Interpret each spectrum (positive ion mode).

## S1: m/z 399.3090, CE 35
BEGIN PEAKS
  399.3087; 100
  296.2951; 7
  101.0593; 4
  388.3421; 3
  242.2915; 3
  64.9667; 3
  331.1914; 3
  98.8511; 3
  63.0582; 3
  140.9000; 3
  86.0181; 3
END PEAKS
Unknown. tR 766 s.

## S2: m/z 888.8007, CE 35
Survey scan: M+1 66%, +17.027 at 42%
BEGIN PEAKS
  589.5187; 100 [C38H69O4+]
  603.5344; 47 [C39H71O4+]
  591.5346; 33 [C38H71O4+]
  601.5190; 24 [C39H69O4+]
  575.5031; 23 [C37H67O4+]
  95.0852; 12 [C7H11+]
  617.5499; 11 [C40H73O4+]
  615.5347; 11 [C40H71O4+]
  121.1008; 9 [C9H13+]
  577.5189; 8 [C37H69O4+]
  109.1009; 7 [C8H13+]
  135.1165; 7 [C10H15+]
  339.2896; 6 [C21H39O3+]
  97.1009; 5 [C7H13+]
  265.2524; 5 [C18H33O+]
  107.0851; 5 [C8H11+]
END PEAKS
Lipid: TG 53:3 (C56H102O6, [M+NH4]+). tR 768 s.

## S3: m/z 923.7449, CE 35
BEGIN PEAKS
  923.7457; 100 [C57H104KO6+ precursor]
  133.0856; 50
  855.7394; 34 [C55H99O6+]
  177.1118; 18
  221.1378; 15
  117.0907; 8 [C6H13O2+]
  131.0702; 8 [C6H11O3+]
  755.0747; 5
  294.8090; 5
  811.2263; 5
  230.9655; 5
  277.0404; 5
  270.1656; 4
  143.9857; 4
  108.9006; 3
  103.8888; 2
END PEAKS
Tentative composition C57H104KO6+. tR 770 s.

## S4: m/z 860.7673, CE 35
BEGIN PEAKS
  133.0856; 100
  843.6390; 67
  561.4873; 54 [C36H65O4+]
  177.1119; 43
  575.5037; 35 [C37H67O4+]
  341.3415; 29 [C22H45O2+]
  589.5193; 20 [C38H69O4+]
  385.3676; 17 [C24H49O3+]
  117.0906; 16 [C6H13O2+]
  591.3592; 13
  221.1381; 13
  297.3142; 12 [C20H41O+]
  309.1904; 12
  578.5890; 12
  97.1010; 12 [C7H13+]
  563.5044; 9 [C36H67O4+]
  175.0961; 8 [C8H15O4+]
  353.2171; 8
END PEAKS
Lipid: TG 51:3 (C54H98O6, [M+NH4]+). tR 755 s.

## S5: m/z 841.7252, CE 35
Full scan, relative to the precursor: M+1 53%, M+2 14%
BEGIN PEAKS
  841.7242; 100 [C52H98NaO6+ precursor]
  585.4854; 3 [C36H66NaO4+]
  133.0855; 2
  559.4694; 2
  563.5024; 2 [C36H67O4+]
  537.4877; 2 [C34H65O4+]
  89.0594; 2
  599.5000; 1 [C37H68NaO4+]
  577.5201; 1 [C37H69O4+]
  177.1119; 1
  571.4686; 1 [C35H64NaO4+]
  95.0851; 1 [C7H11+]
  549.4888; 1 [C35H65O4+]
  109.1008; 1 [C8H13+]
  175.0958; 1 [C8H15O4+]
END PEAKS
Ion C52H98NaO6+, likely [M+Na]+ of C52H98O6; structure open. tR 757 s.

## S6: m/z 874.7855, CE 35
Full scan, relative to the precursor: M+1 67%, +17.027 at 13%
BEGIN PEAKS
  577.5170; 100 [C37H69O4+]
  603.5329; 37 [C39H71O4+]
  576.5070; 23
  575.5026; 16 [C37H67O4+]
  605.5453; 13
  602.5229; 12
  579.5275; 11
  578.5208; 10
  109.1008; 9 [C8H13+]
  95.0853; 8 [C7H11+]
  133.0856; 6
  604.5380; 6
  589.5200; 6 [C38H69O4+]
  177.1121; 6
  121.1008; 5 [C9H13+]
  265.2525; 5 [C18H33O+]
  601.5192; 5 [C39H69O4+]
  135.1166; 4 [C10H15+]
END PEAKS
triacylglycerol; TG 52:3; C55H100O6; [M+NH4]+. Sum composition; the individual chains are not resolved. tR 765 s.

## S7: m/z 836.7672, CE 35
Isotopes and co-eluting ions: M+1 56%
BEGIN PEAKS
  537.4874; 100 [C34H65O4+]
  563.5027; 97 [C36H67O4+]
  577.5184; 50 [C37H69O4+]
  549.4872; 41 [C35H65O4+]
  591.5341; 24 [C38H71O4+]
  565.5184; 20 [C36H69O4+]
  95.0853; 15 [C7H11+]
  109.1009; 9 [C8H13+]
  89.0595; 8
  133.0856; 7
  97.1009; 6 [C7H13+]
  123.1165; 5 [C9H15+]
END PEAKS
triacylglycerol; TG 49:1; C52H98O6; [M+NH4]+. Sum composition; the individual chains are not resolved. tR 752 s.

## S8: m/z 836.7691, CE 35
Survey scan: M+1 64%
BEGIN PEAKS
  563.5027; 100 [C36H67O4+]
  537.4875; 84 [C34H65O4+]
  577.5182; 56 [C37H69O4+]
  549.4872; 28 [C35H65O4+]
  591.5343; 14 [C38H71O4+]
  565.5186; 13 [C36H69O4+]
  551.5030; 12 [C35H67O4+]
  95.0853; 12 [C7H11+]
  109.1009; 6 [C8H13+]
  97.1009; 5 [C7H13+]
END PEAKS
triacylglycerol; TG 49:1; C52H98O6; [M+NH4]+. tR 758 s.

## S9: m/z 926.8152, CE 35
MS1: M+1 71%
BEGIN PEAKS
  627.5344; 100 [C41H71O4+]
  603.5343; 57 [C39H71O4+]
  577.5185; 20 [C37H69O4+]
  653.5499; 16 [C43H73O4+]
  629.5502; 16 [C41H73O4+]
  601.5189; 14 [C39H69O4+]
  339.2894; 12 [C21H39O3+]
  95.0853; 11 [C7H11+]
  289.2522; 9 [C20H33O+]
  121.1009; 8 [C9H13+]
  109.1009; 7 [C8H13+]
  135.1165; 7 [C10H15+]
  909.7905; 6 [C59H105O6+]
  265.2523; 6 [C18H33O+]
  599.5031; 5 [C39H67O4+]
  315.2676; 5 [C22H35O+]
  107.0853; 4 [C8H11+]
END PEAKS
triacylglycerol; TG 56:5; C59H104O6; [M+NH4]+. tR 756 s.

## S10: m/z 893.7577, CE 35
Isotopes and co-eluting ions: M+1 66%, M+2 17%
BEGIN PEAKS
  893.7556; 100 [C56H102NaO6+ precursor]
  611.5008; 3
  589.5181; 2 [C38H69O4+]
  95.0852; 1 [C7H11+]
  625.5157; 1
  121.1008; 1 [C9H13+]
  591.5355; 1 [C38H71O4+]
  603.5328; 1
  613.5174; 1
  135.1166; 1 [C10H15+]
  109.1008; 1 [C8H13+]
  623.5006; 1 [C39H68NaO4+]
  601.5212; 1
END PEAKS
Ion C56H102NaO6+, likely [M+Na]+ of C56H102O6; structure open. Class: Glycerolipids. tR 763 s.

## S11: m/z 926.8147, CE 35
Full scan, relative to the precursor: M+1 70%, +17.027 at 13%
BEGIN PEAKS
  627.5340; 100 [C41H71O4+]
  603.5336; 49 [C39H71O4+]
  629.5494; 35 [C41H73O4+]
  601.5184; 25 [C39H69O4+]
  599.5029; 14 [C39H67O4+]
  95.0851; 13 [C7H11+]
  121.1008; 9 [C9H13+]
  339.2894; 8 [C21H39O3+]
  289.2518; 7 [C20H33O+]
  909.7889; 6 [C59H105O6+]
  109.1008; 6 [C8H13+]
  135.1165; 6 [C10H15+]
  265.2520; 5 [C18H33O+]
  631.5646; 5 [C41H75O4+]
  107.0851; 5 [C8H11+]
  149.1321; 4 [C11H17+]
END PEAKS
Lipid: TG 56:5 (C59H104O6, [M+NH4]+). tR 752 s.

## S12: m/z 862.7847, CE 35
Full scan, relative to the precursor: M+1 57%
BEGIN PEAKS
  563.5026; 100 [C36H67O4+]
  575.5027; 44 [C37H67O4+]
  591.5341; 36 [C38H71O4+]
  603.5341; 25 [C39H71O4+]
  589.5184; 12 [C38H69O4+]
  95.0853; 10 [C7H11+]
  565.5184; 6 [C36H69O4+]
  577.5182; 6 [C37H69O4+]
  109.1009; 6 [C8H13+]
  121.1009; 5 [C9H13+]
  135.1165; 4 [C10H15+]
END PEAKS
triacylglycerol; TG 51:2; C54H100O6; [M+NH4]+. Sum composition; the individual chains are not resolved. tR 755 s.

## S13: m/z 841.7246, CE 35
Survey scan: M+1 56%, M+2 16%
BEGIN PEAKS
  841.7245; 100 [C52H98NaO6+ precursor]
  133.0856; 4
  89.0594; 3
  585.4854; 2 [C36H66NaO4+]
  563.5028; 2 [C36H67O4+]
  537.4874; 2 [C34H65O4+]
  599.4990; 2 [C37H68NaO4+]
  559.4710; 1 [C36H63O4+]
  177.1118; 1
  577.5184; 1 [C37H69O4+]
  353.2175; 1
  89.0620; 1
  95.0853; 1 [C7H11+]
  302.8165; 1
  212.0802; 1
  628.4417; 1
  315.1884; 1
  395.0382; 1
END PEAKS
Ion C52H98NaO6+, likely [M+Na]+ of C52H98O6; structure open. tR 764 s.

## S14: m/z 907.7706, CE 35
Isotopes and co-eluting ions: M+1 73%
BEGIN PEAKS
  907.7709; 100 [C57H104NaO6+ precursor]
  625.5157; 6
  603.5338; 5 [C39H71O4+]
  100.8659; 2
  100.8616; 1
  95.0851; 1 [C7H11+]
  265.2519; 1 [C18H33O+]
  135.1163; 1 [C10H15+]
  121.1007; 1 [C9H13+]
  607.5467; 1
END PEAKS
Ion C57H104NaO6+, likely [M+Na]+ of C57H104O6; structure open. Class: Glycerolipids. tR 770 s.

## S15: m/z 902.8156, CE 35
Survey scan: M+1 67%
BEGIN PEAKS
  604.5375; 100
  603.5344; 47 [C39H71O4+]
  95.0852; 6 [C7H11+]
  265.2521; 5 [C18H33O+]
END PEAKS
Level 3: TG 54:3 | C57H104O6 | [M+NH4]+. tR 768 s.

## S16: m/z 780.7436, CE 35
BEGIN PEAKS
  535.5082; 100 [C35H67O3+]
  507.4775; 79 [C33H63O3+]
  563.5396; 67 [C37H71O3+]
  481.4618; 44 [C31H61O3+]
  509.4934; 36 [C33H65O3+]
  495.4407; 29 [C31H59O4+]
  521.4554; 27
  97.1010; 15 [C7H13+]
  89.0596; 13
  554.2706; 10
  645.3672; 9
  481.3885; 8
  285.3156; 7 [C19H41O+]
  136.0428; 6
  95.0854; 6 [C7H11+]
  106.8818; 6
  123.1161; 5 [C9H15+]
  85.1009; 5 [C6H13+]
END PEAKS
Ion C49H98NO5+, likely [M+NH4]+ of C49H94O5; structure open. tR 759 s.

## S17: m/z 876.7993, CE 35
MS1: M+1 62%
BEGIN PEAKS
  577.5182; 100 [C37H69O4+]
  603.5341; 50 [C39H71O4+]
  95.0853; 6 [C7H11+]
  265.2522; 5 [C18H33O+]
  575.5027; 4 [C37H67O4+]
  109.1009; 4 [C8H13+]
END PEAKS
Level 3: TG 52:2 | C55H102O6 | [M+NH4]+. tR 769 s.

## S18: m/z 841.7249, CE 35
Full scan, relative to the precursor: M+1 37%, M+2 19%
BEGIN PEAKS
  841.7241; 100 [C52H98NaO6+ precursor]
  89.0594; 3
  133.0856; 3
  585.4851; 2 [C36H66NaO4+]
  559.4696; 2
  563.5025; 2 [C36H67O4+]
  537.4881; 2 [C34H65O4+]
  177.1119; 1
  571.4681; 1 [C35H64NaO4+]
  577.5197; 1 [C37H69O4+]
  95.0852; 1 [C7H11+]
  599.4996; 1 [C37H68NaO4+]
  549.4868; 1 [C35H65O4+]
  221.1380; 1
  109.1010; 1 [C8H13+]
END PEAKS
Ion C52H98NaO6+, likely [M+Na]+ of C52H98O6; structure open. tR 754 s.

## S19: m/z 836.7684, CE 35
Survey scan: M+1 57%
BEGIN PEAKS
  563.5029; 100 [C36H67O4+]
  537.4875; 65 [C34H65O4+]
  577.5187; 59 [C37H69O4+]
  549.4875; 23 [C35H65O4+]
  551.5031; 22 [C35H67O4+]
  591.5340; 14 [C38H71O4+]
  95.0852; 10 [C7H11+]
  565.5185; 10 [C36H69O4+]
  535.4722; 8 [C34H63O4+]
  133.0856; 8
  89.0594; 7
  109.1009; 6 [C8H13+]
  123.1164; 5 [C9H15+]
  313.2735; 4 [C19H37O3+]
  523.4727; 4 [C33H63O4+]
  97.1010; 4 [C7H13+]
END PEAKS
Level 3: TG 49:1 | C52H98O6 | [M+NH4]+. tR 764 s.

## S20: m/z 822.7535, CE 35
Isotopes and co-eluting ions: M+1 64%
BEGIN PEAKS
  549.4877; 100 [C35H65O4+]
  523.4727; 64 [C33H63O4+]
  577.5182; 34 [C37H69O4+]
  266.0059; 26
  274.7693; 26
  608.8829; 25
  288.2307; 25 [C19H30NO+]
  163.1319; 22 [C8H19O3+]
  173.0570; 22
  89.0596; 15
END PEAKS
Composition C51H100NO6+; not identified further. tR 766 s.

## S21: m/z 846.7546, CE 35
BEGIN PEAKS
  575.5031; 100 [C37H67O4+]
  547.4708; 64 [C35H63O4+]
  549.4872; 44 [C35H65O4+]
  573.4872; 36 [C37H65O4+]
  601.5171; 17 [C39H69O4+]
  603.5324; 16 [C39H71O4+]
  578.5239; 14
  192.9379; 14
  95.0853; 14 [C7H11+]
  605.4319; 13
  261.8333; 13
  372.3619; 12 [C26H46N+]
  456.5013; 12
  327.6501; 11
  135.1167; 11 [C10H15+]
  251.0967; 10
  133.0855; 10
  109.1009; 10 [C8H13+]
END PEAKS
Lipid: TG 50:3 (C53H96O6, [M+NH4]+). tR 760 s.

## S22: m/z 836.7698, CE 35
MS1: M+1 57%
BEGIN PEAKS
  537.4872; 100 [C34H65O4+]
  563.5026; 97 [C36H67O4+]
  577.5184; 55 [C37H69O4+]
  549.4873; 41 [C35H65O4+]
  591.5342; 23 [C38H71O4+]
  565.5185; 19 [C36H69O4+]
  95.0850; 14 [C7H11+]
  109.1007; 9 [C8H13+]
  97.1007; 7 [C7H13+]
  123.1163; 6 [C9H15+]
END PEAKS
Level 3: TG 49:1 | C52H98O6 | [M+NH4]+. Sum composition; the individual chains are not resolved. tR 755 s.

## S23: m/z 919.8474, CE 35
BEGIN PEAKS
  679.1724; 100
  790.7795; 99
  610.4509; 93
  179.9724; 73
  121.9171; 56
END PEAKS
Unassigned. tR 758 s.

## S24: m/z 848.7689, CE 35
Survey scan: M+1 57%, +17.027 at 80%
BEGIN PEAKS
  575.5029; 100 [C37H67O4+]
  549.4873; 93 [C35H65O4+]
  577.5181; 63 [C37H69O4+]
  551.5031; 25 [C35H67O4+]
  95.0853; 14 [C7H11+]
  603.5339; 13 [C39H71O4+]
  313.2734; 8 [C19H37O3+]
  109.1009; 7 [C8H13+]
  121.1009; 6 [C9H13+]
  135.1165; 6 [C10H15+]
  97.1009; 5 [C7H13+]
  547.4716; 5 [C35H63O4+]
  123.1164; 4 [C9H15+]
END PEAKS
Level 3: TG 50:2 | C53H98O6 | [M+NH4]+. tR 758 s.

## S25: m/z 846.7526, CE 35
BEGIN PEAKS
  575.5027; 100 [C37H67O4+]
  547.4718; 70 [C35H63O4+]
  549.4865; 52 [C35H65O4+]
  573.4874; 44 [C37H65O4+]
  601.5171; 17 [C39H69O4+]
  500.3583; 13
  133.0858; 13
  299.6724; 12
  95.0854; 12 [C7H11+]
  121.1010; 11 [C9H13+]
  549.8594; 11
  216.8010; 10
  97.1010; 10 [C7H13+]
  174.0635; 9
  114.8529; 7
  103.0010; 7
  93.9842; 6
  99.0868; 6
END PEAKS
triacylglycerol; TG 50:3; C53H96O6; [M+NH4]+. Sum composition; the individual chains are not resolved. tR 752 s.

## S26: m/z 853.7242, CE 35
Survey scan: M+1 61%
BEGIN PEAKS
  853.7241; 100 [C53H98NaO6+ precursor]
  597.4847; 3 [C37H66NaO4+]
  575.5033; 2 [C37H67O4+]
  571.4691; 2
  94.8605; 2
  577.5175; 1
  94.8565; 1
  549.4861; 1
  599.5012; 1
  95.0852; 1 [C7H11+]
  573.4852; 1
  551.5018; 1
  109.1009; 1 [C8H13+]
END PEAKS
Ion C53H98NaO6+, likely [M+Na]+ of C53H98O6; structure open. Class: Glycerolipids. tR 753 s.

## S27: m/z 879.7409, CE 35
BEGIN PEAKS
  879.7403; 100 [C55H100NaO6+ precursor]
  133.0856; 7
  597.4860; 3
  177.1118; 3
  575.5032; 2 [C37H67O4+]
  623.5005; 2 [C39H68NaO4+]
  117.0906; 2 [C6H13O2+]
  625.5186; 1 [C41H69O4+]
  221.1382; 1
  577.5176; 1
  95.0853; 1 [C7H11+]
  599.4999; 1
  601.5185; 1 [C39H69O4+]
  603.5361; 1
  135.1165; 1 [C10H15+]
  109.1010; 1 [C8H13+]
  97.1009; 1 [C7H13+]
  121.1009; 1 [C9H13+]
END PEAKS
Ion C55H100NaO6+, likely [M+Na]+ of C55H100O6; structure open. tR 765 s.

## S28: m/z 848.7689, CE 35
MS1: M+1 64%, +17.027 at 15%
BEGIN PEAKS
  575.5030; 100 [C37H67O4+]
  549.4873; 73 [C35H65O4+]
  577.5184; 52 [C37H69O4+]
  551.5032; 32 [C35H67O4+]
  603.5345; 11 [C39H71O4+]
  95.0853; 11 [C7H11+]
  109.1009; 7 [C8H13+]
  121.1009; 6 [C9H13+]
  313.2736; 5 [C19H37O3+]
  135.1165; 5 [C10H15+]
  547.4715; 4 [C35H63O4+]
END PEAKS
triacylglycerol; TG 50:2; C53H98O6; [M+NH4]+. tR 754 s.

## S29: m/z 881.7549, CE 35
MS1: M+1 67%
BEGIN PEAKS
  881.7555; 100 [C55H102NaO6+ precursor]
  599.5007; 4
  577.5182; 3 [C37H69O4+]
  625.5165; 3 [C39H70NaO4+]
  97.9752; 2
  603.5341; 2 [C39H71O4+]
  97.9711; 1
  95.0852; 1 [C7H11+]
  109.1008; 1 [C8H13+]
  265.2520; 1 [C18H33O+]
END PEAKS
Ion C55H102NaO6+, likely [M+Na]+ of C55H102O6; structure open. Class: Glycerolipids. tR 770 s.

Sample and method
Source: Homo sapiens
Mass spectrometer: Obitrap ID-X Tribrid
Method: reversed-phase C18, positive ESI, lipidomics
Time: 2-10 days (fresh, pre-placement)
Decomposition stage: Fresh
Clinical group: deceased body donor
Material: tibial bone
Title: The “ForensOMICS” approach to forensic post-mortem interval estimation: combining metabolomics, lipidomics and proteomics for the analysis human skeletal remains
